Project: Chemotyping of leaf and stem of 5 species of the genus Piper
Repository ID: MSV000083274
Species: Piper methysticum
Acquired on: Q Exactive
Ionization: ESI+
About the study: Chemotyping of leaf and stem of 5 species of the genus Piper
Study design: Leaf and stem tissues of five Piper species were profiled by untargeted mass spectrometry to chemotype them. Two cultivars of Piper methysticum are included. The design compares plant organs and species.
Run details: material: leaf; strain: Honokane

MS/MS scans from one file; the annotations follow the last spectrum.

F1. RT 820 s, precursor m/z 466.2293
69.034;3
81.070;10 [C6H9+]
83.086;3
85.029;22 [C4H5O2+]
97.029;8 [C5H5O2+]
105.019;26 [C3H5O4+]
105.070;4 [C8H9+]
109.029;13 [C6H5O2+]
121.101;13 [C9H13+]
123.117;85 [C9H15+]
127.039;24 [C6H7O3+]
137.133;13 [C10H17+]
145.049;11 [C6H9O4+]
147.117;52 [C11H15+]
159.029;4
165.128;76 [C11H17O+]
183.138;100 [C11H19O2+]
201.149;89 [C11H21O3+]
213.040;3
231.050;11 [C9H11O7+]
249.060;4
413.182;4
F2. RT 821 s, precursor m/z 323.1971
86.061;7 [C4H8NO+]
105.070;14 [C8H9+]
114.055;5 [C5H8NO2+]
128.071;39 [C6H10NO2+ loss of C11H17NO2]
133.065;9 [C9H9O+ loss of C8H18N2O3]
146.081;11 [C6H12NO3+ loss of C11H15NO]
278.139;100 [C15H20NO4+ loss of C2H7N]
F3. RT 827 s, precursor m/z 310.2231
59.050;13 [C3H7O+]
101.060;100 [C5H9O2+]
117.091;6 [C6H13O2+ loss of C8H19NO4]
159.102;2
293.196;12 [C14H29O6+ loss of NH3]
F4. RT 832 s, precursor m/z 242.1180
58.066;5 [C3H8N+ loss of C12H8O2]
105.034;100 [C7H5O+ loss of C8H11NO]
121.065;61 [C8H9O+ loss of C7H7NO]
123.117;2
242.118;30 [C15H16NO2+ precursor]
F5. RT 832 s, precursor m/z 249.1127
91.055;13 [C7H7+ loss of C7H10O4]
99.045;3
109.065;3
121.065;2
127.039;30 [C6H7O3+ loss of C8H10O]
129.070;3
155.086;26 [C12H11+ loss of C2H6O4]
187.112;100 [C13H15O+ loss of CH2O3]
F6. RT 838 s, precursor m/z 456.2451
57.071;5 [C4H9+]
59.050;62 [C3H7O+]
85.029;6 [C4H5O2+]
97.029;2
105.019;6 [C3H5O4+]
115.112;25 [C7H15O+]
127.039;7 [C6H7O3+]
145.050;3
173.154;9 [C10H21O2+]
191.164;100 [C10H23O3+]
F7. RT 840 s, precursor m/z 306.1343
96.045;11 [C5H6NO+]
97.029;28 [C5H5O2+]
105.070;65 [C8H9+]
114.055;19 [C5H8NO2+ loss of C11H12O3]
131.049;3
133.065;25 [C9H9O+ loss of C7H11NO4]
150.092;100 [C9H12NO+ loss of C7H8O4]
203.027;3
246.113;50 [C14H16NO3+ loss of C2H4O2]
F8. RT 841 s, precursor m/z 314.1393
121.065;18 [C8H9O+ loss of C10H11NO3]
145.028;16 [C9H5O2+ loss of C9H15NO2]
177.055;100 [C10H9O3+ loss of C8H11NO]
248.900;2
267.928;5
314.139;68 [C18H20NO4+ precursor]
F9. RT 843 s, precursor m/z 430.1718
69.034;14 [C4H5O+]
81.034;4
85.029;83 [C4H5O2+]
85.065;27 [C5H9O+]
87.008;11 [C3H3O3+]
97.029;36 [C5H5O2+]
99.045;17 [C5H7O2+]
105.019;49 [C3H5O4+]
108.045;11
109.029;30 [C6H5O2+]
126.055;4
127.039;100 [C6H7O3+]
137.061;3
145.050;68 [C6H9O4+]
159.029;41 [C6H7O5+]
189.092;10 [C12H13O2+]
207.102;5 [C12H15O3+]
231.051;37 [C9H11O7+ loss of C10H17NO3]
231.101;3
248.077;12 [C9H14NO7+ loss of C10H14O3]
249.059;3
273.113;3
F10. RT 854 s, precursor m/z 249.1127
97.065;3
105.070;4 [C8H9+ loss of C6H8O4]
107.050;100 [C7H7O+ loss of C7H10O3]
109.065;3 [C7H9O+ loss of C7H8O3]
125.060;2 [C7H9O2+ loss of C7H8O2]
133.065;91 [C9H9O+ loss of C5H8O3]
155.070;2
171.081;7 [C12H11O+ loss of C2H6O3]
175.076;2 [C11H11O2+ loss of C3H6O2]
199.076;5 [C13H11O2+ loss of CH6O2]
203.107;27 [C13H15O2+ loss of CH2O2]
231.102;5 [C14H15O3+ loss of H2O]
249.112;25 [C14H17O4+ precursor]
F11. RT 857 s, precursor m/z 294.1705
87.045;4
101.060;6 [C5H9O2+ loss of C11H15NO2]
107.050;33 [C7H7O+ loss of C9H17NO3]
133.065;29 [C9H9O+ loss of C7H15NO3]
135.044;3
161.060;4 [C10H9O2+ loss of C6H15NO2]
199.075;3
203.107;16 [C13H15O2+ loss of C3H9NO2]
231.101;3
249.113;100 [C14H17O4+ loss of C2H7N]
253.084;18
277.107;4
F12. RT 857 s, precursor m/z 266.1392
87.045;3
97.065;2
101.060;5 [C5H9O2+ loss of C9H11NO2]
107.050;56 [C7H7O+ loss of C7H13NO3]
115.076;2
133.065;45 [C9H9O+ loss of C5H11NO3]
171.081;3
199.076;4
203.107;21 [C13H15O2+ loss of CH5NO2]
217.087;2
231.102;5 [C14H15O3+ loss of H2O + NH3]
249.112;100 [C14H17O4+ loss of NH3]
F13. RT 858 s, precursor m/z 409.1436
96.045;69 [C5H6NO+]
98.061;11 [C5H8NO+]
105.070;5 [C8H9+]
120.012;3
122.027;8 [C3H8NO2S+]
156.066;100 [C7H10NO3+]
158.027;2
217.064;4
230.118;7 [C14H16NO2+ loss of C5H9NO4S]
231.079;2
252.069;8 [C12H14NO3S+ loss of C7H11NO3]
259.075;3
277.085;6 [C10H17N2O5S+ loss of C9H8O]
288.123;35 [C16H18NO4+ loss of C3H7NO2S]
349.122;6 [C17H21N2O4S+ loss of C2H4O2]
367.133;7 [C17H23N2O5S+ loss of C2H2O]
409.144;9 [C19H25N2O6S+ precursor]
F14. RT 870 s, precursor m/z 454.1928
69.034;4 [C4H5O+]
81.034;7 [C5H5O+]
85.029;2
97.029;18 [C5H5O2+]
99.045;4
105.019;6 [C3H5O4+]
109.029;22 [C6H5O2+]
127.039;100 [C6H7O3+]
145.049;2
213.040;14 [C9H9O6+]
231.050;19 [C9H11O7+]
299.040;3
317.051;8
335.061;9
F15. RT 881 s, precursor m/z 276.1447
79.055;6 [C6H7+ loss of C6H15NO6]
97.065;100 [C6H9O+ loss of C6H13NO5]
115.076;20 [C6H11O2+ loss of C6H11NO4]
139.076;8 [C8H11O2+ loss of C4H11NO4]
157.086;54 [C8H13O3+ loss of C4H9NO3]
199.097;2
F16. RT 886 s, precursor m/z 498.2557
59.050;19 [C3H7O+]
69.034;5 [C4H5O+]
85.029;35 [C4H5O2+]
85.102;5 [C6H13+]
87.008;10 [C3H3O3+]
97.029;22 [C5H5O2+]
99.045;5 [C5H7O2+]
105.019;68 [C3H5O4+]
105.055;20 [C4H9O3+]
109.029;17 [C6H5O2+]
111.117;23 [C8H15+]
127.039;59 [C6H7O3+]
129.128;100 [C8H17O+]
145.050;28 [C6H9O4+]
159.029;7 [C6H7O5+]
213.040;7 [C9H9O6+]
215.164;6 [C12H23O3+]
231.050;29 [C9H11O7+]
233.175;7 [C12H25O4+]
249.061;15 [C9H13O8+]
359.171;5
463.220;8
F17. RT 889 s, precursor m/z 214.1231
82.066;100 [C5H8N+ loss of C9H8O]
83.050;11 [C5H7O+ loss of C9H9N]
105.070;12 [C8H9+ loss of C6H7NO]
214.123;22 [C14H16NO+ precursor]
F18. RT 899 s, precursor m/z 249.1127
91.055;56 [C7H7+ benzyl/tropylium]
105.070;98 [C8H9+ from *CCc1ccccc1]
113.024;13 [C5H5O3+ loss of C9H12O]
115.039;39 [C5H7O3+ loss of C9H10O]
115.055;45 [C9H7+ loss of C5H10O4]
117.070;32 [C9H9+ loss of C5H8O4]
129.070;21 [C10H9+ loss of C4H8O4]
133.065;13 [C9H9O+ loss of C5H8O3]
143.086;9 [C11H11+ loss of C3H6O4]
153.055;12 [C8H9O3+ loss of C6H8O]
153.070;36 [C12H9+ loss of C2H8O4]
155.086;25 [C12H11+ loss of C2H6O4]
157.065;6 [C11H9O+ loss of C3H8O3]
170.073;7
171.081;11 [C12H11O+ loss of C2H6O3]
181.065;48 [C13H9O+ loss of CH8O3]
185.096;100 [C13H13O+ loss of CH2O2 + H2O]
187.112;7 [C13H15O+ loss of CH2O3]
199.076;17 [C13H11O2+ loss of CH6O2]
213.091;61 [C14H13O2+ loss of 2 H2O]
231.102;47 [C14H15O3+ loss of H2O]
249.112;45 [C14H17O4+ precursor]
F19. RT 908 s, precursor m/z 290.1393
60.056;8
80.050;74 [C5H6N+]
81.034;37 [C5H5O+]
98.061;85 [C5H8NO+ loss of C11H12O3]
99.044;7 [C5H7O2+ loss of C11H13NO2]
105.070;54 [C8H9+ loss of C8H11NO4]
116.071;3
133.065;100 [C9H9O+ loss of C7H11NO3]
140.071;23 [C7H10NO2+ loss of C9H10O2]
150.092;15 [C9H12NO+ loss of C7H8O3]
162.092;12 [C10H12NO+ loss of C6H8O3]
230.118;85 [C14H16NO2+ loss of C2H4O2]
248.901;2
F20. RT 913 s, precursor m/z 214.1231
82.066;100 [C5H8N+ loss of C9H8O]
83.050;11 [C5H7O+ loss of C9H9N]
105.070;14 [C8H9+ loss of C6H7NO]
149.940;2
214.123;24 [C14H16NO+ precursor]
F21. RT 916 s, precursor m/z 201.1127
55.055;5 [C4H7+ loss of C6H10O4]
73.065;7 [C4H9O+ loss of C6H8O3]
81.071;20 [C6H9+ loss of C4H8O4]
83.086;10 [C6H11+ loss of C4H6O4]
85.065;17 [C5H9O+ loss of C5H8O3]
99.081;23 [C6H11O+ loss of C4H6O3]
109.065;8 [C7H9O+ loss of C3H8O3]
113.060;5 [C6H9O2+ loss of C4H8O2]
114.055;6
127.076;100 [C7H11O2+ loss of C3H6O2]
128.951;6
129.953;4
131.974;5
141.091;61 [C8H13O2+ loss of C2H4O2]
141.959;2
146.961;2
147.964;4
155.975;4
159.102;24 [C8H15O3+ loss of C2H2O]
159.968;5
177.956;4
201.112;97 [C10H17O4+ precursor]
F22. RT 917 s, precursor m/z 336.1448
55.055;3 [C4H7+]
56.050;3 [C3H6N+]
82.066;10 [C5H8N+]
83.050;7 [C5H7O+]
84.045;9 [C4H6NO+]
85.029;4 [C4H5O2+]
91.055;3 [C7H7+]
94.029;11 [C5H4NO+]
105.070;75 [C8H9+]
112.040;5 [C5H6NO2+]
126.055;52 [C6H8NO2+]
127.039;24 [C6H7O3+]
130.050;3 [C5H8NO3+]
133.065;18 [C9H9O+]
144.066;58 [C6H10NO3+ loss of C11H12O3]
145.050;4 [C6H9O4+ loss of C11H13NO2]
150.092;20 [C9H12NO+ loss of C8H10O5]
162.076;7 [C6H12NO4+ loss of C11H10O2]
204.087;8 [C8H14NO5+ loss of C9H8O]
276.123;8 [C15H18NO4+ loss of C2H4O2]
294.134;6 [C15H20NO5+ loss of C2H2O]
336.144;100 [C17H22NO6+ precursor]
F23. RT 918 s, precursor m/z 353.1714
82.066;4
83.050;3
94.029;5 [C5H4NO+]
105.070;25 [C8H9+]
112.040;2
120.081;3
126.055;25 [C6H8NO2+]
127.039;9 [C6H7O3+]
133.065;9 [C9H9O+]
144.066;29 [C6H10NO3+]
150.092;11 [C9H12NO+]
162.076;3
180.102;5 [C10H14NO2+ loss of C7H11NO4]
204.087;5 [C8H14NO5+ loss of C9H11NO]
276.123;5 [C15H18NO4+ loss of C2H7NO2]
294.133;4
336.145;100 [C17H22NO6+ loss of NH3]
F24. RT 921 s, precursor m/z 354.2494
57.034;6 [C3H5O+]
59.050;100 [C3H7O+]
87.045;67 [C4H7O2+]
101.060;6 [C5H9O2+]
117.091;52 [C6H13O2+]
144.066;2
175.133;18 [C9H19O3+ loss of C7H17NO4]
203.128;5
248.900;3
309.227;15 [C15H33O6+ loss of CH3NO]
337.149;12
337.223;28 [C16H33O7+ loss of NH3]
F25. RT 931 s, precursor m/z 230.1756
69.071;2
81.071;2
83.050;8 [C5H7O+ loss of C7H17NO2]
83.086;3
93.071;2
98.061;3
100.076;4 [C5H10NO+ loss of C7H14O2]
131.049;12
148.076;2
149.133;11 [C11H17+ loss of CH7NO3]
159.117;3
166.159;13 [C11H20N+ loss of CH2O2 + H2O]
167.143;6 [C11H19O+ loss of CH5NO2]
177.127;2
184.170;5 [C11H22NO+ loss of CH2O2]
194.154;4 [C12H20NO+ loss of 2 H2O]
195.138;3
202.095;2
212.165;100 [C12H22NO2+ loss of H2O]

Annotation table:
F1 (466.2293): Likely formula C20H32O11 ([M+NH4]+, ion C20H36NO11+).
F2 (323.1971): Best ion formula, uncertain: C17H27N2O4+.
F3 (310.2231): Likely formula C14H28O6 ([M+NH4]+, ion C14H32NO6+).
F4 (242.1180): Ion formula C15H16NO2+; adduct and structure open. (p = 0.99)
F5 (249.1127): Likely formula C14H16O4 ([M+H]+, ion C14H17O4+). (p = 0.88).
Chance of each structure for C14H16O4 [M+H]+: COC1=CC(=O)OC(CC(O)c2ccccc2)C1 18% | COC1=CC(=O)OC(CCc2ccccc2)C1O 15% | something else 67%
F6 (456.2451): Likely formula C19H34O11 ([M+NH4]+, ion C19H38NO11+). (p = 0.98)
F7 (306.1343): Likely formula C16H19NO5 ([M+H]+, ion C16H20NO5+). (p = 0.73)
F8 (314.1393): Ion formula C18H20NO4+; adduct and structure open. (p = 1.00)
F9 (430.1718): Likely formula C19H24O10 ([M+NH4]+, ion C19H28NO10+).
Chance of each structure for C19H24O10 [M+NH4]+: C=CCc1ccc(OC2OC(COC(=O)CC(=O)O)C(O)C(O)C2O)c(OC)c1 26% | something else 74%
F10 (249.1127): Level 3: related to the [M+H]+ ion of Dihydrokavain, COC1=CC(=O)OC(CCc2ccccc2)C1, with +O (+15.9949 Da). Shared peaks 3, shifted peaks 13. That gives C14H16O4 ([M+H]+). Suggests an extra oxygen (hydroxylated or oxidized form). The link is tentative. May be an in-source fragment of F11.
F11 (294.1705): Best ion formula, uncertain: C16H24NO4+. (p = 0.87)
F12 (266.1392): Ion formula C14H20NO4+; adduct and structure open. (p = 1.00)
F13 (409.1436): Ion formula C19H25N2O6S+; adduct and structure open.
F14 (454.1928): Likely formula C18H28O12 ([M+NH4]+, ion C18H32NO12+). (p = 0.99)
F15 (276.1447): Likely formula C12H18O6 ([M+NH4]+, ion C12H22NO6+). (p = 0.97)
F16 (498.2557): Likely formula C21H36O12 ([M+NH4]+, ion C21H40NO12+).
F17 (214.1231): Ion formula C14H16NO+; adduct and structure open.
Chance of each structure for C14H17NO2 [M+H-H2O]+: O=C(CCc1ccccc1)N1C=CC(O)CC1 17% | something else 83%
F18 (249.1127): [M+H]+, C14H16O4, O=C1C=C(OC)C(O)C(CCc2ccccc2)O1, 3-hydroxy-4-methoxy-2-(2-phenylethyl)-2,3-dihydropyran-6-one [level 2]
F19 (290.1393): Ion formula C16H20NO4+; adduct and structure open.
F20 (214.1231): Ion formula C14H16NO+; adduct and structure open.
Chance of each structure for C14H17NO2 [M+H-H2O]+: O=C(CCc1ccccc1)N1C=CC(O)CC1 17% | something else 83%
F21 (201.1127): Ion formula C10H17O4+; adduct and structure open. (p = 0.99)
F22 (336.1448): Ion formula C17H22NO6+; adduct and structure open.
F23 (353.1714): Ion formula C17H25N2O6+; adduct and structure open.
F24 (354.2494): Likely formula C16H32O7 ([M+NH4]+, ion C16H36NO7+). (p = 0.98).
Chance of each structure for C16H32O7 [M+NH4]+: CC(O)COC(C)COC(C)COC(C)COC(C)COC=O (in silico) 11% | CC(COC(C)COC(C)COC(C)COC(C)CO)OC=O (in silico) 5% | something else 84%
F25 (230.1756): Likely formula C12H23NO3 ([M+H]+, ion C12H24NO3+). Class: Fatty Acyls.
Chance of each structure for C12H23NO3 [M+H]+: 12-amino-12-oxododecanoic acid, NC(=O)CCCCCCCCCCC(=O)O (in silico) 21% | something else 79%
